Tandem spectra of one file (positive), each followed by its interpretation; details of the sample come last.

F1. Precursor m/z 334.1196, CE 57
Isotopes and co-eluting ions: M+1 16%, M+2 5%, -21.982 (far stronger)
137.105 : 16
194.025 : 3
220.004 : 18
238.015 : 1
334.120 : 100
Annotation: Main product ions: 220.004 C8H7NNaO3S+, 194.025 C7H9NNaO2S+, 137.105 C6H14N2Na+. [M+Na]+ of C14H21N3O3S: tolazamide, Cc1ccc(S(=O)(=O)NC(=O)NN2CCCCCC2)cc1. Estimated probability 1.00. RT 24 s.
Candidates for C14H21N3O3S [M+Na]+, with the chance of each: tolazamide, Cc1ccc(S(=O)(=O)NC(=O)NN2CCCCCC2)cc1, p=100%; something else, p=0%

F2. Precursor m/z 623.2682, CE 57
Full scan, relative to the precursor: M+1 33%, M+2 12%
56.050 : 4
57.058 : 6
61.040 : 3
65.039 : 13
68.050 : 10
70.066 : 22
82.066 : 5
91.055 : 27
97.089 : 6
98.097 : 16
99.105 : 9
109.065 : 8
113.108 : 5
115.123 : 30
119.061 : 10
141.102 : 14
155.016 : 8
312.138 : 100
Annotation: [2M+H]+ of C14H21N3O3S: tolazamide, Cc1ccc(S(=O)(=O)NC(=O)NN2CCCCCC2)cc1. Likely class: Benzene and substituted derivatives. Another ion of the same compound would help confirm this. Estimated probability 0.93. RT 24 s.

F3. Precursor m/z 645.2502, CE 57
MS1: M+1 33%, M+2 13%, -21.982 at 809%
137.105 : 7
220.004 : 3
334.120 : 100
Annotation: [2M+Na]+ of C14H21N3O3S: tolazamide, Cc1ccc(S(=O)(=O)NC(=O)NN2CCCCCC2)cc1. Another ion of the same compound would help confirm this. Estimated probability 0.93. RT 24 s.

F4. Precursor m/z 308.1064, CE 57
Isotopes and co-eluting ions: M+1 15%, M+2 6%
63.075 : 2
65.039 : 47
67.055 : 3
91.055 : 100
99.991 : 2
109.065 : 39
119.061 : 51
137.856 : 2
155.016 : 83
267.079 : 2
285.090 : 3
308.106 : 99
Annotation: Ion C14H18N3O3S+, likely [M+H]+ of C14H17N3O3S; structure open. Likely class: Benzene and substituted derivatives. Estimated probability 0.92. RT 27 s.

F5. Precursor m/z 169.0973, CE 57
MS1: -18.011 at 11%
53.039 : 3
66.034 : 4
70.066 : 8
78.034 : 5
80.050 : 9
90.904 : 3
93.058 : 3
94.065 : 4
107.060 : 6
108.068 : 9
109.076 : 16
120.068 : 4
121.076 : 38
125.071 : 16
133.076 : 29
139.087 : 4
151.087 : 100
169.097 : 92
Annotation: Peaks explained: 151.087 C8H11N2O+, 133.076 C8H9N2+, 121.076 C7H9N2+, 109.076 C6H9N2+, 107.060 C6H7N2+, 80.050 C5H6N+. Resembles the [M+H]+ spectrum of 5-acetyl-2,6-dimethyl-2,3-dihydro-1H-pyridin-4-one (CC(=O)C1=C(C)NC(C)CC1=O, m/z 168.1019); the precursor differs by +N -CH. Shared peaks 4, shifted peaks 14. So [M+H]+ of C8H12N2O2. The link is tentative. RT 40 s.

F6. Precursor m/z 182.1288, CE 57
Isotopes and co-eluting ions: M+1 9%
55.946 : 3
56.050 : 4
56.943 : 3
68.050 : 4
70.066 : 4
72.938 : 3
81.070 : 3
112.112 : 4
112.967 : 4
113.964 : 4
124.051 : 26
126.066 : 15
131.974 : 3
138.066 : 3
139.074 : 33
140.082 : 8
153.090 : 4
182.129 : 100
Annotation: Main product ions: 140.082 C6H10N3O+, 126.066 C5H8N3O+, 124.051 C5H6N3O+. Ion C9H16N3O+, likely [M+H]+ of C9H15N3O; structure open. Estimated probability 0.87. RT 46 s.

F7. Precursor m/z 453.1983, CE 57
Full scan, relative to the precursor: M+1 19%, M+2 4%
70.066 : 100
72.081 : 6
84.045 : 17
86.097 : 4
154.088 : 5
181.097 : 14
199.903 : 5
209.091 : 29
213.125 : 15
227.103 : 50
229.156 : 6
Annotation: Main product ions: 227.103 C10H15N2O4+, 84.045 C4H6NO+, 70.066 C4H8N+. The ion is C20H29N4O8+. Estimated probability 0.97. RT 66 s.

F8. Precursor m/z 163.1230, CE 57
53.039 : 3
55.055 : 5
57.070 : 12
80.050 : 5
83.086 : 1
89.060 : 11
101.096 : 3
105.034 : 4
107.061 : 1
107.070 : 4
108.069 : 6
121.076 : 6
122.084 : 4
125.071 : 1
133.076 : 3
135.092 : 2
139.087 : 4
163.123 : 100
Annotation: Peaks explained: 121.076 C7H9N2+, 57.070 C4H9+, 55.055 C4H7+. The ion is C10H15N2+. Likely class: Diazines. Estimated probability 0.94. RT 67 s.
Candidates for C10H14N2 [M+H]+, with the chance of each: CC(C)=Cc1nc(C)cnc1C (in silico), p=5%; 3,5-dimethyl-2-(2-methylprop-1-enyl)pyrazine, CC(C)=Cc1ncc(C)nc1C, p=4%; CC(C)=Cc1cnc(C)c(C)n1 (in silico), p=3%; something else, p=88%

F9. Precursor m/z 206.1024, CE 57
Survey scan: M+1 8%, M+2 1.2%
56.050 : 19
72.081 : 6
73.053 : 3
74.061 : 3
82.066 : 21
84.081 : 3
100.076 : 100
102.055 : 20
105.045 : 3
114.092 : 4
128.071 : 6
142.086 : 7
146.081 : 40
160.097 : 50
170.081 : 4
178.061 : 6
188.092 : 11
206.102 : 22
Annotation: Peaks explained: 160.097 C7H14NO3+, 100.076 C5H10NO+. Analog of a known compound (CC(NC(C(=O)O)C(C)O)C(=O)O); mass difference +14.0157, +CH2. 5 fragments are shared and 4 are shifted. That gives C8H15NO5 ([M+H]+). Treat the relationship as a lead only. RT 77 s.

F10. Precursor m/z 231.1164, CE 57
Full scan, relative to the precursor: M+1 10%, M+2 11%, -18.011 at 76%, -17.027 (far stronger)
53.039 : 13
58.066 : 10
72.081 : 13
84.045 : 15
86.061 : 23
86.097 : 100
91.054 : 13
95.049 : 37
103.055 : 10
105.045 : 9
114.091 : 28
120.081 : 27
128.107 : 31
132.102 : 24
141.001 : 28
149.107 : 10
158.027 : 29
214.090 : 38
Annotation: Main product ions: 214.090 C10H16NO2S+, 86.097 C5H12N+. Tentative composition C10H19N2O2S+. Estimated probability 0.89. RT 82 s.

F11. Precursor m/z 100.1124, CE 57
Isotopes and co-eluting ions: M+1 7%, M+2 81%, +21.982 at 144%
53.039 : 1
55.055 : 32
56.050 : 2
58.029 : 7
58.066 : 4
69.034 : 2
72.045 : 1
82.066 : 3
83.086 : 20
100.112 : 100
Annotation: Fragments: 83.086 C6H11+, 55.055 C4H7+. Ion C6H14N+, likely [M+H]+ of C6H13N; structure open. Estimated probability 0.83. RT 102 s.
Candidates for C6H13N [M+H]+, with the chance of each: Cyclohexylamine, NC1CCCCC1, p=12%; 2,2,3,3-tetramethylaziridine, CC1(C)NC1(C)C, p=4%; something else, p=84%

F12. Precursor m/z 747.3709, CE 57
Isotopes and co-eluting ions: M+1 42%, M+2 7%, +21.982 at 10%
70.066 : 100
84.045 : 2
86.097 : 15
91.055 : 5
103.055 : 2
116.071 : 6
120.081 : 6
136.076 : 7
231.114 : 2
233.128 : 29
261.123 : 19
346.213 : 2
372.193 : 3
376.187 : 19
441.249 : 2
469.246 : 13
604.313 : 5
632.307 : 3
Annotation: Ion C39H51N6O9+, likely [M+H]+ of C39H50N6O9; structure open. Likely class: Polypeptides. Estimated probability 0.96. RT 113 s.
Candidates for C39H50N6O9 [M+H]+, with the chance of each: CC(C)CC(NC(=O)C(Cc1ccccc1)NC(=O)C1CCC(=O)N1)C(=O)N1CCCC1C(=O)NC(Cc1ccc(O)cc1)C(=O)N1CCCC1C(=O)O (in silico), p=10%; something else, p=90%

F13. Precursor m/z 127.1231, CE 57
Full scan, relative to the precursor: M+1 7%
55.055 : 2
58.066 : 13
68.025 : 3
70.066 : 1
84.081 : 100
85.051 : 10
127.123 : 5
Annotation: Ion C7H15N2+, likely [M+H]+ of C7H14N2; structure open. Estimated probability 0.73. RT 120 s.

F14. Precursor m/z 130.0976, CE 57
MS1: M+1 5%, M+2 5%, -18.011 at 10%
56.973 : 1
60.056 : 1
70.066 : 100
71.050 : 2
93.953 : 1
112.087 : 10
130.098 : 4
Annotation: Peaks explained: 112.087 C5H10N3+, 70.066 C4H8N+. Ion C5H12N3O+, likely [M+H]+ of C5H11N3O; structure open. Estimated probability 0.88. RT 121 s.
Candidates for C5H11N3O [M+H]+, with the chance of each: 4-guanidinobutanal, N=C(N)NCCCC=O, p=30%; 2-hydroxypyrrolidine-1-carboximidamide, N=C(N)N1CCCC1O, p=15%; something else, p=55%

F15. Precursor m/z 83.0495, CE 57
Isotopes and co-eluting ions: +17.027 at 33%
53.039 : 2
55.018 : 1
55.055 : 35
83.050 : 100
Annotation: Main product ions: 55.055 C4H7+, 53.039 C4H5+. The ion is C5H7O+. Estimated probability 1.00. RT 129 s.

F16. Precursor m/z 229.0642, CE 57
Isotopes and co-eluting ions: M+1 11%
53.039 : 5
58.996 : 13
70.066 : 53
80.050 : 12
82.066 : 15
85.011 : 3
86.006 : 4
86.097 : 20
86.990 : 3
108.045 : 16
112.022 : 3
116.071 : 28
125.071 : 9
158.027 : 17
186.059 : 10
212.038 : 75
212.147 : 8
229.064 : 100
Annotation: Peaks explained: 212.038 C9H10NO3S+, 158.027 C6H8NO2S+, 116.071 C5H10NO2+, 70.066 C4H8N+. Tentative composition C9H13N2O3S+. Estimated probability 0.74. RT 137 s.

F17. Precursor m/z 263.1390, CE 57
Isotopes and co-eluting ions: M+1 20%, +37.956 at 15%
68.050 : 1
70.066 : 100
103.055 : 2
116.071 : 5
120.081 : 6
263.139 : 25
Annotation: Fragment formulas: 120.081 C8H10N+, 116.071 C5H10NO2+, 70.066 C4H8N+. The ion is C14H19N2O3+. Likely class: Carboxylic acids and derivatives. Estimated probability 1.00. RT 140 s.

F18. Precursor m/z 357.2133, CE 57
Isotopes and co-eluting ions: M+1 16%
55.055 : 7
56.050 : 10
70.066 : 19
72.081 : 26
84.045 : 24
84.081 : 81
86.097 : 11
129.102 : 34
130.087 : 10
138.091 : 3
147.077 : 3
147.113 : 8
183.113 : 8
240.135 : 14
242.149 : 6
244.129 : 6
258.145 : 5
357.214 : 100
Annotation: Fragment formulas: 240.135 C11H18N3O3+, 129.102 C6H13N2O+, 84.081 C5H10N+, 84.045 C4H6NO+, 72.081 C4H10N+, 70.066 C4H8N+. The ion is C16H29N4O5+. Estimated probability 0.99. RT 160 s.

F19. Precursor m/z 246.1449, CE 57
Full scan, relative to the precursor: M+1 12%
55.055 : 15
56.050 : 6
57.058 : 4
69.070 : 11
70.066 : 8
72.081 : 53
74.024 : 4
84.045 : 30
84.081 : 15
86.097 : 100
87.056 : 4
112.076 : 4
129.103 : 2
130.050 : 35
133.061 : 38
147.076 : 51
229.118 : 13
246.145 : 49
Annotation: Fragment formulas: 147.076 C5H11N2O3+, 86.097 C5H12N+, 72.081 C4H10N+. Ion C10H20N3O4+, likely [M+H]+ of C10H19N3O4; structure open. Likely class: Carboxylic acids and derivatives. Estimated probability 0.95. RT 164 s.
Candidates for C10H19N3O4 [M+H]+, with the chance of each: Ile-Asn, CCC(C)C(N)C(=O)NC(CC(N)=O)C(=O)O, p=30%; leucylasparagine, CC(C)CC(N)C(=O)NC(CC(N)=O)C(=O)O, p=10%; something else, p=60%

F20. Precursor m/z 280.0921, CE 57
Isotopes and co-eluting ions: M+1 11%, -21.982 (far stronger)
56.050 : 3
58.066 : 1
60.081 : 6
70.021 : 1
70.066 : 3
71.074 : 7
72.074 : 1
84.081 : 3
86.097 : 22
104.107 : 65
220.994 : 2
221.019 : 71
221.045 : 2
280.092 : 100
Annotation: Main product ions: 221.019 C5H11NaO6P+, 104.107 C5H14NO+, 86.097 C5H12N+, 60.081 C3H10N+. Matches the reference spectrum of Glycero-3-phosphocholine. Formula C8H20NO6P, ion [M+Na]+, structure C[N+](C)(C)CCOP(=O)([O-])OCC(O)CO. Compound class: Glycerophospholipids. RT 168 s.

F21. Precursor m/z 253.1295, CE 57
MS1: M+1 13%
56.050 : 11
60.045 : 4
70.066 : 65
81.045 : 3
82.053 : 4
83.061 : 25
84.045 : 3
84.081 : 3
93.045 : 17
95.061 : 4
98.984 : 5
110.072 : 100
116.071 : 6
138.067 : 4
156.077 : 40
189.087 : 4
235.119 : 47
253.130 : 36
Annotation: Fragment formulas: 235.119 C11H15N4O2+, 156.077 C6H10N3O2+, 110.072 C5H8N3+, 93.045 C5H5N2+, 83.061 C4H7N2+, 70.066 C4H8N+. The ion is C11H17N4O3+. Likely class: Carboxylic acids and derivatives. Estimated probability 1.00. RT 176 s.

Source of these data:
MS platform: Thermo Q Exactive HF hybrid Orbitrap
Medium: Brain Heart Infusion
Run type: medium control
Dose: 20 µM
Treatment: Tolazamide
Material: bacterial growth medium
Sample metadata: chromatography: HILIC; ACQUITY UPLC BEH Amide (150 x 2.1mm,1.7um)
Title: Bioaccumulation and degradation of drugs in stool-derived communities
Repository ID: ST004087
